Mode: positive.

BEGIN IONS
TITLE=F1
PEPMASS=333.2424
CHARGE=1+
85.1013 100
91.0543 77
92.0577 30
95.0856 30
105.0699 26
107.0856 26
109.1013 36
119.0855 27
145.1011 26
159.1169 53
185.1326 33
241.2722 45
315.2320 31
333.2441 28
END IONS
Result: Best ion formula, uncertain: C21H33O3+. Estimated probability 0.80. Observed at 10.5 min.
Peak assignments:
- 85.1013 = C6H13+
- 91.0543 = C7H7+
- 95.0856 = C7H11+
- 105.0699 = C8H9+
- 107.0856 = C8H11+
- 109.1013 = C8H13+
- 119.0855 = C9H11+
- 159.1169 = C12H15+ (C9H18O3 lost)
- 185.1326 = C14H17+ (C7H16O3 lost)
- 315.2320 = C21H31O2+ (H2O lost)
- 333.2441 = precursor

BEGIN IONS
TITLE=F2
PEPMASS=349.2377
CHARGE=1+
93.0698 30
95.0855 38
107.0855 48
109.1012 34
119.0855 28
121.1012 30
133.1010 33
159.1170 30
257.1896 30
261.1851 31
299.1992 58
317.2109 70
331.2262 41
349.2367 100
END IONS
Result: Ion formula C21H33O4+; adduct and structure open. Estimated probability 1.00. Observed at 10.4 min.
Peak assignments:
- 93.0698 = C7H9+
- 95.0855 = C7H11+
- 107.0855 = C8H11+
- 109.1012 = C8H13+
- 119.0855 = C9H11+
- 121.1012 = C9H13+
- 159.1170 = C12H15+ (C9H18O4 lost)
- 257.1896 = C18H25O+ (C3H8O3 lost)
- 261.1851 = C17H25O2+ (C4H8O2 lost)
- 317.2109 = C20H29O3+ (CH4O lost)
- 331.2262 = C21H31O3+ (H2O lost)
- 349.2367 = precursor

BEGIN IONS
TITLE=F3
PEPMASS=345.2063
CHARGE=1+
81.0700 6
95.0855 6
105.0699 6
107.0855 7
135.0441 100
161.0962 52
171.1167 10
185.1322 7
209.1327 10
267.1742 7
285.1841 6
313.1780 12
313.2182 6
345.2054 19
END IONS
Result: Ion formula C21H29O4+; adduct and structure open. Estimated probability 1.00. Observed at 10.5 min.
Peak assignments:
- 81.0700 = C6H9+
- 95.0855 = C7H11+
- 105.0699 = C8H9+
- 107.0855 = C8H11+
- 135.0441 = C8H7O2+
- 161.0962 = C11H13O+ (C10H16O3 lost)
- 171.1167 = C13H15+ (C8H14O4 lost)
- 185.1322 = C14H17+ (C7H12O4 lost)
- 209.1327 = C16H17+ (C5H12O4 lost)
- 267.1742 = C19H23O+ (C2H6O3 lost)
- 285.1841 = C19H25O2+ (C2H4O2 lost)
- 345.2054 = precursor

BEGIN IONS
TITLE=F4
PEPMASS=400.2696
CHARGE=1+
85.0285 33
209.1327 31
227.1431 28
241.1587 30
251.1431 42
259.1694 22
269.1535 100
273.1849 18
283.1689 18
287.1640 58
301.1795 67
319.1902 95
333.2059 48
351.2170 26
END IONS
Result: Ion C21H38NO6+, likely [M+NH4]+ of C21H34O6; structure open. Estimated probability 0.97. Observed at 10.4 min.
Peak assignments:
- 85.0285 = C4H5O2+
- 209.1327 = C16H17+ (C5H21NO6 lost)
- 269.1535 = C18H21O2+ (C3H17NO4 lost)
- 273.1849 = C18H25O2+ (C3H13NO4 lost)
- 283.1689 = C19H23O2+ (C2H15NO4 lost)
- 287.1640 = C18H23O3+ (C3H15NO3 lost)
- 301.1795 = C19H25O3+ (C2H13NO3 lost)
- 319.1902 = C19H27O4+ (C2H11NO2 lost)
- 333.2059 = C20H29O4+ (CH9NO2 lost)
- 351.2170 = C20H31O5+ (CH7NO lost)

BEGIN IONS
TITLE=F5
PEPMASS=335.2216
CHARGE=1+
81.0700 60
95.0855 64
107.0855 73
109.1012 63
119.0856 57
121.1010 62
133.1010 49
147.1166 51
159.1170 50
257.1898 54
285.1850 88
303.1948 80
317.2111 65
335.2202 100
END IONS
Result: Ion formula C20H31O4+; adduct and structure open. Estimated probability 1.00. Observed at 10.4 min.
Peak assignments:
- 81.0700 = C6H9+
- 95.0855 = C7H11+
- 107.0855 = C8H11+
- 109.1012 = C8H13+
- 119.0856 = C9H11+
- 121.1010 = C9H13+
- 147.1166 = C11H15+ (C9H16O4 lost)
- 159.1170 = C12H15+ (C8H16O4 lost)
- 257.1898 = C18H25O+ (C2H6O3 lost)
- 285.1850 = C19H25O2+ (CH6O2 lost)
- 303.1948 = C19H27O3+ (CH4O lost)
- 317.2111 = C20H29O3+ (H2O lost)
- 335.2202 = precursor

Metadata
Source given for the study: environmental samples
MS platform: Q Exactive
Run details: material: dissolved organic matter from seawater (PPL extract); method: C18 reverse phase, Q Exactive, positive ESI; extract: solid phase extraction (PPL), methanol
Project: Lab ETNP 2017 and 2018
Keywords: DOM, marine metabolomes
